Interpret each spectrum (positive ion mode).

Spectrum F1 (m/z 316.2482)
[57.0385 1.4]; [59.0626 2.5]; [60.0841 0.6]; [85.0288 23.5] [C4H5O2+]; [85.1066 0.5]
[95.0855 0.5]; [97.1040 1.4]; [121.0952 0.9]; [129.0852 1.3]; [131.0836 1.0]
[144.1181 0.7]; [155.1443 0.7]; [193.1120 1.2]; [233.9938 1.3]; [244.1193 1.7]
[255.9812 1.3]; [256.9718 1.3]; [257.1719 13.5]; [257.2503 2.7]; [263.2051 2.2]
[281.1770 2.3]; [281.2409 3.3]; [281.2575 1.9]; [316.2473 100.0] [precursor]
Interpretation: The ion is C17H34NO4+. Confidence 0.99. tR 0.6 min.

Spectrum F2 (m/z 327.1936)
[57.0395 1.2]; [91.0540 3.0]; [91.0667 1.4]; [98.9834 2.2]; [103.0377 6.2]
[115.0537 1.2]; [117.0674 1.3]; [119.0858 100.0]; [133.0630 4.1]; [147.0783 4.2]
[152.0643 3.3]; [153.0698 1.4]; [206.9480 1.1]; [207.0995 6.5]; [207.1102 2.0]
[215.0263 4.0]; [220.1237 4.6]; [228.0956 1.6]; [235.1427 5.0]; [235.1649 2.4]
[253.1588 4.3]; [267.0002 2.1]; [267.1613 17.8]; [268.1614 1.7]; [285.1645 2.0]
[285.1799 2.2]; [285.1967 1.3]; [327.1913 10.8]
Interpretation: Not annotated. tR 1.6 min.

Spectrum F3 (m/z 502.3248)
[100.1094 2.3]; [104.1021 2.8]; [104.1077 1.4]; [291.2359 3.1]; [339.3007 0.8]
[443.2563 53.3] [C21H41NaO6P+]; [485.3432 8.1]; [500.7223 3.1]; [502.3289 100.0] [precursor]
Interpretation: Likely formula C24H50NO6P ([M+Na]+, ion C24H50NNaO6P+). Confidence 0.91. tR 2.0 min.
Ranked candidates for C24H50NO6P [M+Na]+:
CCCCCCCCCCCCCCCC1OCC(COP(=O)([O-])OCC[N+](C)(C)C)O1 0.30
CCCCCCCCCCCCCCCC(=O)OCCCOP(=O)([O-])OCC[N+](C)(C)C 0.29
other 0.41

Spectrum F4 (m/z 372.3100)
[67.0567 8.0]; [69.0713 3.9]; [79.0547 4.0]; [81.0714 11.1]; [91.0558 4.5]
[95.0864 10.6] [C7H11+]; [105.0734 3.9]; [107.0843 3.4]; [109.1023 6.0] [C8H13+]; [116.9705 5.8]
[117.9721 2.5]; [119.0841 3.6]; [121.1001 4.6]; [123.1167 5.7] [C9H15+]; [133.0999 6.1]
[135.1157 2.5]; [137.1289 5.0]; [147.1192 8.2]; [149.1370 6.0]; [161.1306 4.4]
[163.1496 8.5]; [175.1481 8.1] [C13H19+]; [179.1767 5.4]; [181.1622 3.1]; [189.1647 2.8]
[195.0361 5.2]; [196.0506 5.5]; [245.2265 59.6] [C18H29+]; [263.2383 100.0] [C18H31O+]; [281.2597 4.9]
[337.2731 82.1] [C21H37O3+]; [355.1114 24.0]; [355.2298 4.9]; [355.2843 45.5] [C21H39O4+]; [355.3079 7.2]
[372.3090 37.9] [precursor]
Interpretation: The ion is C21H42NO4+. Confidence 1.00. tR 2.4 min.

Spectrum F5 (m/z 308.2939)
[55.0579 5.4]; [67.0590 3.3]; [69.0695 5.3] [C5H9+]; [81.0697 8.0] [C6H9+]; [83.0855 3.1] [C6H11+]
[91.0514 2.3]; [95.0883 5.1]; [97.0633 4.2]; [100.0750 2.7] [C5H10NO+]; [105.0688 2.2]
[107.0884 3.3]; [109.1011 4.2] [C8H13+]; [111.0964 1.7]; [111.1181 4.0] [C8H15+]; [116.9673 6.7]
[119.0891 6.9]; [121.1007 3.5] [C9H13+]; [125.0960 3.6] [C8H13O+]; [128.1093 3.0]; [133.1007 2.8] [C10H13+]
[135.1161 6.6] [C10H15+]; [147.1147 5.2]; [151.1530 2.0]; [153.1310 2.0]; [156.1405 2.6]
[170.1581 4.2]; [175.1507 3.2]; [177.1602 2.1]; [189.1635 3.3]; [189.1826 2.2]
[207.2150 2.3]; [212.2028 6.3]; [235.2024 4.9]; [273.2599 14.5] [C20H33+]; [291.2690 44.9] [C20H35O+]
[308.2947 100.0] [precursor]
Interpretation: The ion is C20H38NO+. Confidence 0.99. tR 3.0 min.

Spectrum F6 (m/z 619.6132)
[184.0728 5.5]; [275.2737 6.5] [C20H35+]; [293.2827 9.2] [C20H37O+]; [310.3098 100.0] [C20H40NO+]; [339.2519 5.1]
[561.3244 4.6]; [602.5110 1.1]; [619.6125 30.1] [precursor]
Interpretation: The ion is C40H79N2O2+. Confidence 0.95. tR 3.7 min.

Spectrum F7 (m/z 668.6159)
[97.1044 1.5]; [139.1171 1.0]; [149.1376 1.1]; [226.2239 1.6]; [240.2351 1.8]
[275.2723 5.1] [C20H35+]; [293.2826 7.1] [C20H37O+]; [293.2908 2.0]; [293.3073 1.5]; [310.3102 100.0] [C20H40NO+]
[341.3008 3.3]; [341.3169 2.3]; [475.4123 1.6]; [489.2451 1.6]; [489.3700 2.0]
[668.6124 11.0] [precursor]
Interpretation: The ion is C41H82NO5+. Confidence 0.98. tR 3.7 min.

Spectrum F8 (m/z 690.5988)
[331.0461 1.4]; [331.2311 1.4]; [332.2912 32.7] [C20H39NNaO+]; [332.3153 4.6] [C19H42NO3+]; [369.3582 2.0]
[381.2582 2.1]; [381.2971 100.0] [C21H42NaO4+]; [381.7970 2.1]; [496.3413 1.2]; [511.2835 1.2]
[553.2889 5.6]; [570.2411 2.5]; [575.5030 2.5]; [690.6002 14.0] [precursor]
Interpretation: The ion is C41H81NNaO5+. This ion alone may not settle the call. Confidence 0.96. tR 3.7 min.

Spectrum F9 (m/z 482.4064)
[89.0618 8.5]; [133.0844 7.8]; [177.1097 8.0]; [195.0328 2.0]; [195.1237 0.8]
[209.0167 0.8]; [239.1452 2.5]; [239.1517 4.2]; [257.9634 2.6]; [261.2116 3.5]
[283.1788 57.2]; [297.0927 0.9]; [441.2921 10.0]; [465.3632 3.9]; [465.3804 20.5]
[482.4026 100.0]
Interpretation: Not annotated. tR 4.4 min.

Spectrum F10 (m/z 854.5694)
[184.0738 16.3] [C5H15NO4P+]; [575.6736 0.5]; [577.5181 47.9] [C37H69O4+]; [837.5415 6.4]; [851.8258 0.8]
[854.5661 100.0]
Interpretation: Precursor ion composition C43H85NO13P+; no structure assigned. tR 5.7 min.

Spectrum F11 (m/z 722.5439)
[86.0971 0.7] [C5H12N+]; [184.0727 4.7]; [185.0762 1.7]; [264.2682 1.6]; [280.2644 1.4] [C18H34NO+]
[346.0102 2.0]; [462.8000 1.4]; [463.3017 1.0]; [502.4999 8.1]; [520.5092 10.7]
[521.5084 1.7]; [581.4847 1.1]; [638.4127 1.3]; [652.4113 1.4]; [656.4388 0.7]
[682.4502 4.0]; [682.4669 1.7]; [692.9796 1.0]; [693.0155 4.4]; [693.0363 1.4]
[693.5211 1.5] [C39H75NaO6P+]; [697.4925 0.6]; [703.5698 0.6]; [720.7313 0.6]; [722.5448 100.0] [precursor]
Interpretation: The ion is C40H78NNaO6P+. This ion alone may not settle the call. Confidence 0.93. tR 5.9 min.

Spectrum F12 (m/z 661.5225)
[264.2706 10.1] [C18H34N+]; [280.2637 4.0] [C18H34NO+]; [502.4979 34.9] [C34H64NO+]; [520.5090 100.0] [C34H66NO2+]; [600.4762 3.9]
[600.5022 1.7]; [618.4706 1.1]; [643.5209 12.2]; [661.5221 84.5] [precursor]
Interpretation: C36H73N2O6P, [M+H]+: PE-Cer 34:1;O2 or an isomer (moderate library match). Sum composition; the individual chains are not resolved. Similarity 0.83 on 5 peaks. tR 6.0 min.

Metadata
Organism: Homo sapiens
Material: fasted plasma
Method: positive mode QTOF
Clinical group: healthy control
Dataset: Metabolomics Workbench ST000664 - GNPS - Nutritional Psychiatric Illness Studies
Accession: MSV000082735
